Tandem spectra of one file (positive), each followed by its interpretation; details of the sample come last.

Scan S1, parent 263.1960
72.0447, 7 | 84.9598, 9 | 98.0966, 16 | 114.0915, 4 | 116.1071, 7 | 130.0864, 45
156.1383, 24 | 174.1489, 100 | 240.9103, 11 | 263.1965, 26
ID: Likely formula C12H26N2O4 ([M+H]+, ion C12H27N2O4+). Confidence 0.97. Retention time: 33 s.
Assigned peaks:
72.0447 C3H6NO+
98.0966 C6H12N+
116.1071 C6H14NO+
130.0864 C6H12NO2+
156.1383 C9H18NO+
174.1489 C9H20NO2+ (C3H7NO2 lost)
263.1965 precursor

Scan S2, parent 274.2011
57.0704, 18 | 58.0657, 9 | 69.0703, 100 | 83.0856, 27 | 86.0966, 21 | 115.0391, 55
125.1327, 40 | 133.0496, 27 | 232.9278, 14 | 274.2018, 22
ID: Composition C14H28NO4+; not identified further. Confidence 1.00. Retention time: 147 s.
Assigned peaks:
57.0704 C4H9+
69.0703 C5H9+
83.0856 C6H11+
115.0391 C5H7O3+
125.1327 C9H17+
133.0496 C5H9O4+
274.2018 precursor

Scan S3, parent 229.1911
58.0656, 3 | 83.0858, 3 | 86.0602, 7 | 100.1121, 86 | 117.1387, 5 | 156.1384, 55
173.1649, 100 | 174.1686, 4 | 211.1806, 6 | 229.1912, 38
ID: Composition C12H25N2O2+; not identified further. Likely class: Carboxylic acids and derivatives. Confidence 1.00. Retention time: 119 s.
Assigned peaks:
86.0602 C4H8NO+
100.1121 C6H14N+
117.1387 C6H17N2+
156.1384 C9H18NO+ (C3H7NO lost)
173.1649 C9H21N2O+ (C3H4O lost)
211.1806 C12H23N2O+ (H2O lost)
229.1912 precursor

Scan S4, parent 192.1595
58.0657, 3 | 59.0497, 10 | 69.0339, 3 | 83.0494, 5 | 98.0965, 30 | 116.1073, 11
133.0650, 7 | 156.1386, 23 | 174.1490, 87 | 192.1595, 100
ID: Neutral formula C9H21NO3 ([M+H]+); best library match Triisopropanolamine, SMILES CC(O)CN(CC(C)O)CC(C)O. Retention time: 93 s.
Assigned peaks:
59.0497 C3H7O+
98.0965 C6H12N+ (C3H10O3 lost)
116.1073 C6H14NO+ (C3H8O2 lost)
156.1386 C9H18NO+ (2 H2O lost)
174.1490 C9H20NO2+ (H2O lost)
192.1595 precursor

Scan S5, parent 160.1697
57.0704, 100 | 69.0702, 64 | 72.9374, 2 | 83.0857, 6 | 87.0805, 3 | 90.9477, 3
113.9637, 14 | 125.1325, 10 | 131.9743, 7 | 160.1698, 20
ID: Composition C9H22NO+; not identified further. Confidence 0.99. Retention time: 109 s.
Assigned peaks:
57.0704 C4H9+
69.0702 C5H9+ (C4H13NO lost)
83.0857 C6H11+ (C3H11NO lost)
125.1325 C9H17+ (H2O + NH3 lost)
160.1698 precursor

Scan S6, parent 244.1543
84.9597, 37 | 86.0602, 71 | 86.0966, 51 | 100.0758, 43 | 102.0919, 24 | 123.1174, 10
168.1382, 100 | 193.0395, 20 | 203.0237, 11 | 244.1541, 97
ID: Composition C12H22NO4+; not identified further. Confidence 0.99. Retention time: 37 s.
Assigned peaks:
86.0602 C4H8NO+
86.0966 C5H12N+
100.0758 C5H10NO+
102.0919 C5H12NO+
123.1174 C9H15+
168.1382 C10H18NO+ (C2H4O3 lost)
244.1541 precursor

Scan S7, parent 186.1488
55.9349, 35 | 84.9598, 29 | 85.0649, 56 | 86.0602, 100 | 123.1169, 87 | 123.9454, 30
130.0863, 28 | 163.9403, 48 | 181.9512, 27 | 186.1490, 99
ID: Composition C10H20NO2+; not identified further. Confidence 1.00. Retention time: 99 s.
Assigned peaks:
85.0649 C5H9O+
86.0602 C4H8NO+
123.1169 C9H15+ (CH5NO2 lost)
130.0863 C6H12NO2+ (C4H8 lost)
186.1490 precursor

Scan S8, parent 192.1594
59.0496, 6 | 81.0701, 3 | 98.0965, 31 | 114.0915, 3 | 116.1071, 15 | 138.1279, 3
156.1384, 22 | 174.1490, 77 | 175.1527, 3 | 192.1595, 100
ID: Level 2: Triisopropanolamine | C9H21NO3 | [M+H]+ | CC(O)CN(CC(C)O)CC(C)O. Retention time: 27 s.
Assigned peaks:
59.0496 C3H7O+
81.0701 C6H9+
98.0965 C6H12N+ (C3H10O3 lost)
114.0915 C6H12NO+ (C3H10O2 lost)
116.1071 C6H14NO+ (C3H8O2 lost)
138.1279 C9H16N+ (3 H2O lost)
156.1384 C9H18NO+ (2 H2O lost)
174.1490 C9H20NO2+ (H2O lost)
192.1595 precursor

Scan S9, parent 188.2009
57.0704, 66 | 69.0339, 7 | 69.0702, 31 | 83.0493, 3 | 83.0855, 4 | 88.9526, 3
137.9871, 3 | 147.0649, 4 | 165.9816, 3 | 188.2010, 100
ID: Composition C11H26NO+; not identified further. Confidence 0.98. Retention time: 120 s.
Assigned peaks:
57.0704 C4H9+
69.0702 C5H9+
83.0855 C6H11+
188.2010 precursor

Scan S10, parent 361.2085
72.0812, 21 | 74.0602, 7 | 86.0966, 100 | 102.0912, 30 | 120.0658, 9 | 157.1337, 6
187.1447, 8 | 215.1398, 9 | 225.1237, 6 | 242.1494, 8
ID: Likely formula C15H28N4O6 ([M+H]+, ion C15H29N4O6+). Confidence 0.90. Retention time: 32 s.
Assigned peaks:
72.0812 C4H10N+
74.0602 C3H8NO+
86.0966 C5H12N+
102.0912 C5H12NO+
120.0658 C4H10NO3+
157.1337 C8H17N2O+
187.1447 C9H19N2O2+
215.1398 C10H19N2O3+
225.1237 C11H17N2O3+
242.1494 C11H20N3O3+

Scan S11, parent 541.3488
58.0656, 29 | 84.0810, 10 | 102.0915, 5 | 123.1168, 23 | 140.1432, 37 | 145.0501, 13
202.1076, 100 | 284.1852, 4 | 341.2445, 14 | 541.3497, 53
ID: Likely formula C28H48N2O8 ([M+H]+, ion C28H49N2O8+). Confidence 0.90. Retention time: 114 s.
Ranked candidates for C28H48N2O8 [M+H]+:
CC1(C)CC(OC(=O)CCC(=O)OCCOC(=O)CCC(=O)OC2CC(C)(C)NC(C)(C)C2)CC(C)(C)N1 (in silico), p=0.16
not listed, p=0.84
Assigned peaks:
58.0656 C3H8N+
84.0810 C5H10N+
102.0915 C5H12NO+
123.1168 C9H15+
140.1432 C9H18N+
145.0501 C6H9O4+
202.1076 C9H16NO4+
284.1852 C15H26NO4+
341.2445 C18H33N2O4+
541.3497 precursor

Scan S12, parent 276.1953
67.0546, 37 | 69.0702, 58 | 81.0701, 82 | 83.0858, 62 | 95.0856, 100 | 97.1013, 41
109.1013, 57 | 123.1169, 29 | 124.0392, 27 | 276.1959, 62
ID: Composition C17H26NO2+; not identified further. Confidence 0.95. Retention time: 194 s.
Assigned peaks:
67.0546 C5H7+
69.0702 C5H9+
81.0701 C6H9+
83.0858 C6H11+
95.0856 C7H11+
97.1013 C7H13+
109.1013 C8H13+
123.1169 C9H15+
124.0392 C6H6NO2+
276.1959 precursor

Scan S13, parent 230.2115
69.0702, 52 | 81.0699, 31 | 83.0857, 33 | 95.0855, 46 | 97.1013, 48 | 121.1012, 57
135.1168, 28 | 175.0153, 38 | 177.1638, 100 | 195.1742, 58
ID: Composition C13H28NO2+; not identified further. Likely class: Fatty Acyls. Confidence 0.99. Retention time: 186 s.
Assigned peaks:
69.0702 C5H9+
81.0699 C6H9+
83.0857 C6H11+
95.0855 C7H11+
97.1013 C7H13+
121.1012 C9H13+
135.1168 C10H15+ (C3H13NO2 lost)
177.1638 C13H21+ (2 H2O + NH3 lost)
195.1742 C13H23O+ (H2O + NH3 lost)

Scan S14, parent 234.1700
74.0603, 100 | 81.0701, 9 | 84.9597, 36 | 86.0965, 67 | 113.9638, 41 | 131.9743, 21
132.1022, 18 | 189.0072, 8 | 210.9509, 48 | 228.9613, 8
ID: Composition C11H24NO4+; not identified further. Confidence 0.93. Retention time: 42 s.
Assigned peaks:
74.0603 C3H8NO+
81.0701 C6H9+
86.0965 C5H12N+
132.1022 C6H14NO2+

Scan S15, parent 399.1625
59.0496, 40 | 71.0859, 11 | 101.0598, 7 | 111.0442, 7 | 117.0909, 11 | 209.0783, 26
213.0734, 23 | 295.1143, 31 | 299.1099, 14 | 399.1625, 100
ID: Likely formula C17H28O9 ([M+Na]+, ion C17H28NaO9+). Likely class: Carboxylic acids and derivatives. Confidence 0.99. Retention time: 186 s.
Ranked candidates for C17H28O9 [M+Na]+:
COC(=O)CC(C)OC(=O)CC(C)OC(=O)CC(C)OC(=O)CC(C)O (in silico), p=0.16
COC(C)CC(=O)OC(C)CC(=O)OC(C)CC(=O)OC(C)CC(=O)O (in silico), p=0.03
not listed, p=0.81
Assigned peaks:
59.0496 C3H7O+
71.0859 C5H11+
101.0598 C5H9O2+
111.0442 C6H7O2+
117.0909 C6H13O2+
209.0783 C9H14NaO4+
213.0734 C8H14NaO5+
295.1143 C13H20NaO6+
299.1099 C12H20NaO7+
399.1625 precursor

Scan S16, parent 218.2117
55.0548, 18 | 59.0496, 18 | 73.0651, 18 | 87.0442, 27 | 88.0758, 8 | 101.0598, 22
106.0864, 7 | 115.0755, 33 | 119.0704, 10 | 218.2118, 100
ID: Composition C12H28NO2+; not identified further. Likely class: Fatty Acyls. Confidence 0.98. Retention time: 145 s.
Assigned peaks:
55.0548 C4H7+
59.0496 C3H7O+
73.0651 C4H9O+
87.0442 C4H7O2+
101.0598 C5H9O2+
115.0755 C6H11O2+
218.2118 precursor

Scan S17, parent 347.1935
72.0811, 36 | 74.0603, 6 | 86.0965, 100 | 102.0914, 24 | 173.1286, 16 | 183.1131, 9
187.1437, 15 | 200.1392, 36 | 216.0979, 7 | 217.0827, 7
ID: Likely formula C14H26N4O6 ([M+H]+, ion C14H27N4O6+). Confidence 0.94. Retention time: 29 s.
Assigned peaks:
72.0811 C4H10N+
74.0603 C3H8NO+
86.0965 C5H12N+
102.0914 C5H12NO+
173.1286 C8H17N2O2+
183.1131 C9H15N2O2+
187.1437 C9H19N2O2+
200.1392 C9H18N3O2+
216.0979 C8H14N3O4+
217.0827 C8H13N2O5+

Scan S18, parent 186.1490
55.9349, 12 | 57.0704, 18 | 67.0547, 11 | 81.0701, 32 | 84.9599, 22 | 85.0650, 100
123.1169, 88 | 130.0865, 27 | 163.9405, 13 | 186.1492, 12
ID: Composition C10H20NO2+; not identified further. Confidence 1.00. Retention time: 139 s.
Assigned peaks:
57.0704 C4H9+
67.0547 C5H7+
81.0701 C6H9+
85.0650 C5H9O+
123.1169 C9H15+ (CH5NO2 lost)
130.0865 C6H12NO2+ (C4H8 lost)
186.1492 precursor

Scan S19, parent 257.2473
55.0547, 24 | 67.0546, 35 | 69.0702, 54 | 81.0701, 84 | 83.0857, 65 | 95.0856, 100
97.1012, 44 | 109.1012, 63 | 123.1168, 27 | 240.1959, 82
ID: Composition C16H33O2+; not identified further. Confidence 1.00. Retention time: 195 s.
Ranked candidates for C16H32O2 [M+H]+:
16-hydroxyhexadecan-2-one, CC(=O)CCCCCCCCCCCCCCO, p=0.09
OCCCCCCC=CCCCCCCCCO (in silico), p=0.08
not listed, p=0.83
Assigned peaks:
55.0547 C4H7+
67.0546 C5H7+
69.0702 C5H9+
81.0701 C6H9+
83.0857 C6H11+
95.0856 C7H11+
97.1012 C7H13+
109.1012 C8H13+
123.1168 C9H15+

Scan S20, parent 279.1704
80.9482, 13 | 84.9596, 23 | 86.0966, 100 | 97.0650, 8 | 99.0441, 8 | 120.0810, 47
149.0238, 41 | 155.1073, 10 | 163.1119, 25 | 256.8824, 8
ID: Likely formula C15H22N2O3 ([M+H]+, ion C15H23N2O3+). Confidence 0.93. Retention time: 122 s.
Ranked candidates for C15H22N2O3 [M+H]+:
H-Ile-Phe, CCC(C)C(N)C(=O)NC(Cc1ccccc1)C(=O)O, p=0.17
H-Leu-Phe-OH, CC(C)CC(N)C(=O)NC(Cc1ccccc1)C(=O)O, p=0.06
not listed, p=0.77
Assigned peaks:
86.0966 C5H12N+
97.0650 C6H9O+
99.0441 C5H7O2+
120.0810 C8H10N+
149.0238 C8H5O3+
155.1073 C9H15O2+
163.1119 C11H15O+

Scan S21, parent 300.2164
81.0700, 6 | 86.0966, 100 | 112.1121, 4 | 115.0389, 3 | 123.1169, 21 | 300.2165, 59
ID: Composition C16H30NO4+; not identified further. Confidence 1.00. Retention time: 109 s.
Assigned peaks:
81.0700 C6H9+
86.0966 C5H12N+
112.1121 C7H14N+
123.1169 C9H15+
300.2165 precursor

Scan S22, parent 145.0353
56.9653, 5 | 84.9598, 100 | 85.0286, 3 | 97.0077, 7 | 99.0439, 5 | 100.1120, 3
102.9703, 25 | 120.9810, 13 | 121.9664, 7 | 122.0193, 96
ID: Unassigned. Retention time: 89 s.

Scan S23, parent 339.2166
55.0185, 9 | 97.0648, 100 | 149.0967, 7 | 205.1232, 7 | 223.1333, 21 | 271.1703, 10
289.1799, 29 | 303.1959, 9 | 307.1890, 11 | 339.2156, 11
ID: Composition C19H31O5+; not identified further. Confidence 1.00. Retention time: 184 s.
Assigned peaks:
55.0185 C3H3O+
97.0648 C6H9O+
149.0967 C10H13O+
205.1232 C13H17O2+
223.1333 C13H19O3+
271.1703 C18H23O2+ (CH8O3 lost)
289.1799 C18H25O3+ (CH6O2 lost)
303.1959 C19H27O3+ (2 H2O lost)
339.2156 precursor

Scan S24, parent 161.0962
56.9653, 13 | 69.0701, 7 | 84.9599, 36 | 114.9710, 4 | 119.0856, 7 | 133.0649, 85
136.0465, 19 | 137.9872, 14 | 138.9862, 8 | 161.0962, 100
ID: Composition C11H13O+; not identified further. Confidence 0.94. Retention time: 147 s.
Ranked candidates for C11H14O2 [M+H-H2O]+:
Ethyl 3-phenylpropionate, CCOC(=O)CCc1ccccc1, p=0.17
not listed, p=0.83
Assigned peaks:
69.0701 C5H9+ (C6H4O lost)
119.0856 C9H11+ (C2H2O lost)
133.0649 C9H9O+ (C2H4 lost)
161.0962 precursor

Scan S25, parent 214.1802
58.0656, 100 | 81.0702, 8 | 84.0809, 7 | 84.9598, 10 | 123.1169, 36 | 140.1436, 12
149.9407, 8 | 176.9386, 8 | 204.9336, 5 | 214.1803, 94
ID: Likely formula C12H23NO2 ([M+H]+, ion C12H24NO2+). Confidence 0.91. Retention time: 102 s.
Ranked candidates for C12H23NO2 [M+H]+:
(2,2,6,6-tetramethylpiperidin-4-yl) propanoate, CCC(=O)OC1CC(C)(C)NC(C)(C)C1, p=0.14
not listed, p=0.86
Assigned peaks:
58.0656 C3H8N+
81.0702 C6H9+
84.0809 C5H10N+
123.1169 C9H15+ (C3H9NO2 lost)
140.1436 C9H18N+ (C3H6O2 lost)
214.1803 precursor

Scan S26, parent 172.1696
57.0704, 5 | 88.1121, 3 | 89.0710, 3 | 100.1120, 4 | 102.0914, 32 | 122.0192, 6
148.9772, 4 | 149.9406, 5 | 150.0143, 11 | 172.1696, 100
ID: Likely formula C10H21NO ([M+H]+, ion C10H22NO+). Confidence 0.99. Retention time: 194 s.
Assigned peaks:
57.0704 C4H9+
88.1121 C5H14N+ (C5H8O lost)
100.1120 C6H14N+ (C4H8O lost)
102.0914 C5H12NO+ (C5H10 lost)
172.1696 precursor

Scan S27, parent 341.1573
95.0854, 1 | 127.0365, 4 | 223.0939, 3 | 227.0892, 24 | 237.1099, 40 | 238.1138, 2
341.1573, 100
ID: Composition C15H26NaO7+; not identified further. Confidence 0.95. Retention time: 192 s.
Assigned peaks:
127.0365 C4H8NaO3+
223.0939 C10H16NaO4+
227.0892 C9H16NaO5+
237.1099 C11H18NaO4+
341.1573 precursor

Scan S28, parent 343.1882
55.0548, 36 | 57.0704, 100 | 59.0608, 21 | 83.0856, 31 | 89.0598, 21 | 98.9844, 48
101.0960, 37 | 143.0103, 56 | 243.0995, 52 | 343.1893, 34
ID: Likely formula C14H31O7P ([M+H]+, ion C14H32O7P+). Likely class: Organic phosphoric acids and derivatives. Confidence 0.94. Retention time: 199 s.
Ranked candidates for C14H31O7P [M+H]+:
bis(2-butoxyethyl) 2-hydroxyethyl phosphate, CCCCOCCOP(=O)(OCCO)OCCOCCCC, p=0.30
CCCCOCCOCCOP(=O)(O)OCCOCCCC (in silico), p=0.11
not listed, p=0.59
Assigned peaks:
55.0548 C4H7+
57.0704 C4H9+
83.0856 C6H11+
89.0598 C4H9O2+
98.9844 H4O4P+
101.0960 C6H13O+
143.0103 C2H8O5P+
243.0995 C8H20O6P+
343.1893 precursor

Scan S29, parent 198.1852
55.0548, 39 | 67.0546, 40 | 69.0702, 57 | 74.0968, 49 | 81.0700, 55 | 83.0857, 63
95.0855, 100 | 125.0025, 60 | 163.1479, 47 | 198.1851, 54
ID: Composition C12H24NO+; not identified further. Confidence 1.00. Retention time: 182 s.
Assigned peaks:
55.0548 C4H7+
67.0546 C5H7+
69.0702 C5H9+
81.0700 C6H9+
83.0857 C6H11+
95.0855 C7H11+
163.1479 C12H19+ (H2O + NH3 lost)
198.1851 precursor

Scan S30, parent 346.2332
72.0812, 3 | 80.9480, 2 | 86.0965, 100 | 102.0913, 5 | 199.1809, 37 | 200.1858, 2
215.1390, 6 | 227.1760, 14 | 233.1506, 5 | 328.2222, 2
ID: Likely formula C16H31N3O5 ([M+H]+, ion C16H32N3O5+). Likely class: Polypeptides. Confidence 0.99. Retention time: 87 s.
Assigned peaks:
86.0965 C5H12N+
102.0913 C5H12NO+
199.1809 C11H23N2O+
215.1390 C10H19N2O3+
227.1760 C12H23N2O2+
233.1506 C10H21N2O4+

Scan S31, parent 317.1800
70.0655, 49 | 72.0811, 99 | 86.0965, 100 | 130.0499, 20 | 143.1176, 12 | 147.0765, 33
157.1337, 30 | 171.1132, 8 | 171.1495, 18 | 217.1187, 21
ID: Likely formula C13H24N4O5 ([M+H]+, ion C13H25N4O5+). Confidence 0.95. Retention time: 26 s.
Assigned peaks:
70.0655 C4H8N+
72.0811 C4H10N+
86.0965 C5H12N+
130.0499 C5H8NO3+
143.1176 C7H15N2O+
147.0765 C5H11N2O3+
157.1337 C8H17N2O+
171.1132 C8H15N2O2+
171.1495 C9H19N2O+
217.1187 C9H17N2O4+

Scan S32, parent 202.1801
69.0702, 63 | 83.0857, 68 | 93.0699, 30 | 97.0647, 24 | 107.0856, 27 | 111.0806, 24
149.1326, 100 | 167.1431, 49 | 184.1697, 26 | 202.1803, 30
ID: Composition C11H24NO2+; not identified further. Confidence 1.00. Retention time: 153 s.
Assigned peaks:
69.0702 C5H9+
83.0857 C6H11+
93.0699 C7H9+
97.0647 C6H9O+
107.0856 C8H11+ (C3H13NO2 lost)
111.0806 C7H11O+ (C4H13NO lost)
149.1326 C11H17+ (2 H2O + NH3 lost)
167.1431 C11H19O+ (H2O + NH3 lost)
184.1697 C11H22NO+ (H2O lost)
202.1803 precursor

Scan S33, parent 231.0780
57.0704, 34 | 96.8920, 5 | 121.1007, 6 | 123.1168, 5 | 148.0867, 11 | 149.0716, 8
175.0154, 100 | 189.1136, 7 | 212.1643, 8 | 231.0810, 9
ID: Likely formula C10H15O4P ([M+H]+, ion C10H16O4P+). Confidence 0.91. Retention time: 189 s.
Ranked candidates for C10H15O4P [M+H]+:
(4-tert-butylphenyl) dihydrogen phosphate, CC(C)(C)c1ccc(OP(=O)(O)O)cc1, p=0.10
not listed, p=0.90
Assigned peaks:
57.0704 C4H9+
121.1007 C9H13+
123.1168 C9H15+
175.0154 C6H8O4P+ (C4H8 lost)
231.0810 precursor

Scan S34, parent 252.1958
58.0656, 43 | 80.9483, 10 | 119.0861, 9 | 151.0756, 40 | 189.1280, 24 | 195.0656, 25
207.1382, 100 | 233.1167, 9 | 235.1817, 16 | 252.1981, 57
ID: Composition C15H26NO2+; not identified further. Confidence 0.98. Retention time: 137 s.
Assigned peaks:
58.0656 C3H8N+
119.0861 C9H11+
151.0756 C9H11O2+
189.1280 C13H17O+ (C2H9NO lost)
207.1382 C13H19O2+ (C2H7N lost)
252.1981 precursor

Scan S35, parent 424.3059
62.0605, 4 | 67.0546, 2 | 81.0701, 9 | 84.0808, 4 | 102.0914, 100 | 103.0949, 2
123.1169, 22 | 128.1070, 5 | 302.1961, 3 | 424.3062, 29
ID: Composition C24H42NO5+; not identified further. Confidence 0.99. Retention time: 198 s.
Assigned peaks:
62.0605 C2H8NO+
81.0701 C6H9+
102.0914 C5H12NO+
123.1169 C9H15+
128.1070 C7H14NO+
424.3062 precursor

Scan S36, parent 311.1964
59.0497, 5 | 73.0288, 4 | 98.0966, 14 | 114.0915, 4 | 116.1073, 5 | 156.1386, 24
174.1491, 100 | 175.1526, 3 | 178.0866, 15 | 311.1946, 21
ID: Tentative composition C16H27N2O4+. Confidence 0.75. Retention time: 124 s.
Ranked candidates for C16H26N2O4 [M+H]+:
CC(O)CN(CC(C)O)CC(C)OC(=O)Nc1ccccc1 (in silico), p=0.15
not listed, p=0.85
Assigned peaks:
59.0497 C3H7O+
98.0966 C6H12N+
116.1073 C6H14NO+
156.1386 C9H18NO+
174.1491 C9H20NO2+
178.0866 C10H12NO2+
311.1946 precursor

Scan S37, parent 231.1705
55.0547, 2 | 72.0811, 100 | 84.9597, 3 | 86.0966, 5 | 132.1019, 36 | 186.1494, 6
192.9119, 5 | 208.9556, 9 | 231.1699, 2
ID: Likely formula C11H22N2O3 ([M+H]+, ion C11H23N2O3+). Likely class: Carboxylic acids and derivatives. Confidence 0.97. Retention time: 99 s.
Ranked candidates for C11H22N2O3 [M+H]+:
Valylleucine, CC(C)CC(NC(=O)C(N)C(C)C)C(=O)O, p=0.08
ValylIsoleucine, CCC(C)C(NC(=O)C(N)C(C)C)C(=O)O, p=0.05
not listed, p=0.87
Assigned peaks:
72.0811 C4H10N+
86.0966 C5H12N+
132.1019 C6H14NO2+ (C5H9NO lost)
186.1494 C10H20NO2+ (CH3NO lost)
231.1699 precursor

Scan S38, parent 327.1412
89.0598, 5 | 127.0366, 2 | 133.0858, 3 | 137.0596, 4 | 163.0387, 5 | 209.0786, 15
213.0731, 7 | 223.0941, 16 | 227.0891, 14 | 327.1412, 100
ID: Likely formula C14H24O7 ([M+Na]+, ion C14H24NaO7+). Confidence 0.90. Retention time: 178 s.
Ranked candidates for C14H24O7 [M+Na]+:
CCOC(=O)CC(C)OC(=O)CC(C)OC(=O)CC(C)O, p=0.22
6-[4-(4-hydroxybutanoyloxy)butanoyloxy]hexanoic acid, O=C(O)CCCCCOC(=O)CCCOC(=O)CCCO, p=0.03
not listed, p=0.75
Assigned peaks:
89.0598 C4H9O2+
127.0366 C4H8NaO3+
133.0858 C6H13O3+
137.0596 C8H9O2+
163.0387 C9H7O3+
209.0786 C9H14NaO4+
213.0731 C8H14NaO5+
223.0941 C10H16NaO4+
227.0891 C9H16NaO5+
327.1412 precursor

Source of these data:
Source given for the study: environmental samples
MS platform: Q Exactive
Preparation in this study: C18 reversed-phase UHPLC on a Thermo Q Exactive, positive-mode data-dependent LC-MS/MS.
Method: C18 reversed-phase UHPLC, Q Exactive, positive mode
Data set: EMP 500 Metabolomics
MassIVE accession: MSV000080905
